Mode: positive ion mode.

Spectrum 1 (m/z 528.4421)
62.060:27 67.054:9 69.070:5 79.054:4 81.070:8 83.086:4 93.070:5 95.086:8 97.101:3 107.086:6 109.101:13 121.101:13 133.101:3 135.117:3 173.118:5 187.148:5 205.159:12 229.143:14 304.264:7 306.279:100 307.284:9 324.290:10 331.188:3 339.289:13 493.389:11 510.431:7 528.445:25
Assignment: Ion C34H58NO3+; neutral C34H57NO3, RDBE 7; structure open. It comes off at 9.2 min.
Peak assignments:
m/z 62.060 C2H8NO+
m/z 67.054 C5H7+
m/z 69.070 C5H9+
m/z 81.070 C6H9+
m/z 83.086 C6H11+
m/z 93.070 C7H9+
m/z 95.086 C7H11+
m/z 107.086 C8H11+
m/z 109.101 C8H13+
m/z 173.118 C9H17O3+
m/z 187.148 C14H19+
m/z 205.159 C14H21O+
m/z 304.264 C20H34NO+
m/z 306.279 C20H36NO+
m/z 324.290 C20H38NO2+
m/z 339.289 C21H39O3+ loss of C13H19N
m/z 510.431 C34H56NO2+ loss of H2O
m/z 528.445 C34H58NO3+ (precursor)

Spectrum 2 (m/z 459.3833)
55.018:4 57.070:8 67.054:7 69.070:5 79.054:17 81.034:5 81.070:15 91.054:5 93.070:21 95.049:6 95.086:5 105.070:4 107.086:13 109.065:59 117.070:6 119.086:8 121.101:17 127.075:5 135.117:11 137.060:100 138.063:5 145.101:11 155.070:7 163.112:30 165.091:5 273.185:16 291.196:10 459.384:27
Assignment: The ion is C30H51O3+. It comes off at 9.4 min.
Peak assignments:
m/z 55.018 C3H3O+
m/z 57.070 C4H9+
m/z 67.054 C5H7+
m/z 69.070 C5H9+
m/z 79.054 C6H7+
m/z 81.034 C5H5O+
m/z 81.070 C6H9+
m/z 91.054 C7H7+
m/z 93.070 C7H9+
m/z 95.049 C6H7O+
m/z 95.086 C7H11+
m/z 105.070 C8H9+
m/z 107.086 C8H11+
m/z 109.065 C7H9O+
m/z 117.070 C9H9+
m/z 119.086 C9H11+
m/z 127.075 C7H11O2+
m/z 135.117 C10H15+
m/z 137.060 C8H9O2+
m/z 145.101 C11H13+
m/z 155.070 C8H11O3+
m/z 163.112 C11H15O+
m/z 165.091 C10H13O2+
m/z 273.185 C18H25O2+ loss of C12H26O
m/z 291.196 C18H27O3+ loss of C12H24
m/z 459.384 C30H51O3+ (precursor)

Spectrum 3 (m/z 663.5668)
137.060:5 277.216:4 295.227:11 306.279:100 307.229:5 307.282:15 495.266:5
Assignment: The ion is C40H75N2O5+. Another ion of the same compound would help confirm this. It comes off at 9.5 min.
Peak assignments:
m/z 137.060 C8H9O2+
m/z 277.216 C18H29O2+
m/z 295.227 C18H31O3+
m/z 306.279 C20H36NO+

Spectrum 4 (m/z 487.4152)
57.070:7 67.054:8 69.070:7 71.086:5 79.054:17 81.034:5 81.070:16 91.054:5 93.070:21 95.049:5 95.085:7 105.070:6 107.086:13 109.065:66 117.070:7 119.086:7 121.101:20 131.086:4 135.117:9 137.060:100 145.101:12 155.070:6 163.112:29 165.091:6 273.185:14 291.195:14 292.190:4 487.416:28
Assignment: Best formula C32H54O3 as [M+H]+; not identified further. It comes off at 9.8 min.
Peak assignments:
m/z 57.070 C4H9+
m/z 67.054 C5H7+
m/z 69.070 C5H9+
m/z 71.086 C5H11+
m/z 79.054 C6H7+
m/z 81.034 C5H5O+
m/z 81.070 C6H9+
m/z 91.054 C7H7+
m/z 93.070 C7H9+
m/z 95.049 C6H7O+
m/z 95.085 C7H11+
m/z 105.070 C8H9+
m/z 107.086 C8H11+
m/z 109.065 C7H9O+
m/z 117.070 C9H9+
m/z 119.086 C9H11+
m/z 131.086 C10H11+
m/z 135.117 C10H15+
m/z 137.060 C8H9O2+
m/z 145.101 C11H13+
m/z 155.070 C8H11O3+
m/z 163.112 C11H15O+
m/z 165.091 C10H13O2+
m/z 273.185 C18H25O2+
m/z 291.195 C18H27O3+ loss of C14H28
m/z 487.416 C32H55O3+ (precursor)

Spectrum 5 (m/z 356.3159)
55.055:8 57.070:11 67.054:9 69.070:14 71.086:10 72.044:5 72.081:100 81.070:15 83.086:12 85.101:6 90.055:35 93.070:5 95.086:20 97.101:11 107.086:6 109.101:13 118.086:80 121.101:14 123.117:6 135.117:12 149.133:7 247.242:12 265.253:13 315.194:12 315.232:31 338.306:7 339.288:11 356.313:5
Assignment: The ion is C21H42NO3+. It comes off at 8.1 min.
Peak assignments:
m/z 55.055 C4H7+
m/z 57.070 C4H9+
m/z 67.054 C5H7+
m/z 69.070 C5H9+
m/z 71.086 C5H11+
m/z 72.044 C3H6NO+
m/z 72.081 C4H10N+
m/z 81.070 C6H9+
m/z 83.086 C6H11+
m/z 85.101 C6H13+
m/z 90.055 C3H8NO2+
m/z 93.070 C7H9+
m/z 95.086 C7H11+
m/z 97.101 C7H13+
m/z 107.086 C8H11+
m/z 109.101 C8H13+
m/z 118.086 C5H12NO2+
m/z 123.117 C9H15+
m/z 135.117 C10H15+
m/z 149.133 C11H17+
m/z 247.242 C18H31+ loss of C3H11NO3
m/z 265.253 C18H33O+ loss of C3H9NO2
m/z 338.306 C21H40NO2+ loss of H2O
m/z 339.288 C21H39O3+ loss of NH3
m/z 356.313 C21H42NO3+ (precursor)

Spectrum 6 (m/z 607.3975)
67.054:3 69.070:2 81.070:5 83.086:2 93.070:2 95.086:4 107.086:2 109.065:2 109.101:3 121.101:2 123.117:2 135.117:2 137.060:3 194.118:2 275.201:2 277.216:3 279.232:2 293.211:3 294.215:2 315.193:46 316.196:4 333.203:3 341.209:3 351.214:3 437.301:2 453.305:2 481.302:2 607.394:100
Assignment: The ion is C36H56NaO6+. Another ion of the same compound would help confirm this. It comes off at 8.7 min.
Peak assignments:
m/z 67.054 C5H7+
m/z 69.070 C5H9+
m/z 81.070 C6H9+
m/z 83.086 C6H11+
m/z 93.070 C7H9+
m/z 95.086 C7H11+
m/z 107.086 C8H11+
m/z 109.065 C7H9O+
m/z 109.101 C8H13+
m/z 137.060 C8H9O2+
m/z 277.216 C18H29O2+
m/z 279.232 C18H31O2+
m/z 293.211 C18H29O3+
m/z 315.193 C18H28NaO3+
m/z 333.203 C18H30NaO4+
m/z 341.209 C20H30NaO3+
m/z 351.214 C18H32NaO5+
m/z 437.301 C27H42NaO3+ loss of C9H14O3
m/z 607.394 C36H56NaO6+ (precursor)

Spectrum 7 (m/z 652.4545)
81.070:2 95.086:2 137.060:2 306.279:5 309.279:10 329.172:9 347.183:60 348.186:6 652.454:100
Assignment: C33H67NO9P+ fits the precursor and fragments; [M+H]+ of C33H66NO9P. Structure not assigned. It comes off at 8.6 min.
Peak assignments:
m/z 306.279 C20H36NO+
m/z 309.279 C20H37O2+
m/z 329.172 C13H30O7P+
m/z 347.183 C13H32O8P+
m/z 652.454 C33H67NO9P+ (precursor)

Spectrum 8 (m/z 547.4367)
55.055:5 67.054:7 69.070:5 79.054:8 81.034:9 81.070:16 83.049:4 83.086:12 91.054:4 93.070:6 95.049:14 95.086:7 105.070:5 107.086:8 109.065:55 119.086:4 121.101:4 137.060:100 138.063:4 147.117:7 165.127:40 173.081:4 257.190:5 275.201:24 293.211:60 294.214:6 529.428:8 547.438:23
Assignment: Precursor ion composition C34H59O5+; no structure assigned. It comes off at 8.8 min.
Peak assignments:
m/z 55.055 C4H7+
m/z 67.054 C5H7+
m/z 69.070 C5H9+
m/z 79.054 C6H7+
m/z 81.034 C5H5O+
m/z 81.070 C6H9+
m/z 83.049 C5H7O+
m/z 83.086 C6H11+
m/z 91.054 C7H7+
m/z 93.070 C7H9+
m/z 95.049 C6H7O+
m/z 95.086 C7H11+
m/z 105.070 C8H9+
m/z 107.086 C8H11+
m/z 109.065 C7H9O+
m/z 119.086 C9H11+
m/z 137.060 C8H9O2+
m/z 147.117 C11H15+
m/z 165.127 C11H17O+
m/z 257.190 C18H25O+
m/z 275.201 C18H27O2+
m/z 293.211 C18H29O3+
m/z 547.438 C34H59O5+ (precursor)

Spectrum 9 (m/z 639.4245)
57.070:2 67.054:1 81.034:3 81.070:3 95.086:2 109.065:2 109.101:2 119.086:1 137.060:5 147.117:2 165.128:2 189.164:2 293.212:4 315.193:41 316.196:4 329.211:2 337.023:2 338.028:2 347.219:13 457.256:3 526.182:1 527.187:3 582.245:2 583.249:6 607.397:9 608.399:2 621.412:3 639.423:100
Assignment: Likely formula C37H60O7 ([M+Na]+, ion C37H60NaO7+). It comes off at 8.2 min.
Peak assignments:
m/z 57.070 C4H9+
m/z 81.034 C5H5O+
m/z 81.070 C6H9+
m/z 95.086 C7H11+
m/z 109.065 C7H9O+
m/z 109.101 C8H13+
m/z 137.060 C8H9O2+
m/z 147.117 C11H15+
m/z 165.128 C11H17O+
m/z 293.212 C18H29O3+
m/z 315.193 C18H28NaO3+
m/z 329.211 C21H29O3+
m/z 347.219 C19H32NaO4+
m/z 457.256 C25H38NaO6+ loss of C12H22O
m/z 607.397 C36H56NaO6+ loss of CH4O
m/z 621.412 C37H58NaO6+ loss of H2O
m/z 639.423 C37H60NaO7+ (precursor)

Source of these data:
Sample origin: Alternaria
MS platform: Q Exactive
Run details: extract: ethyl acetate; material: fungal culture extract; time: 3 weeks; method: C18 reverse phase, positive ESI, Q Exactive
Study: Chemical and Genetic Fungal Diversity
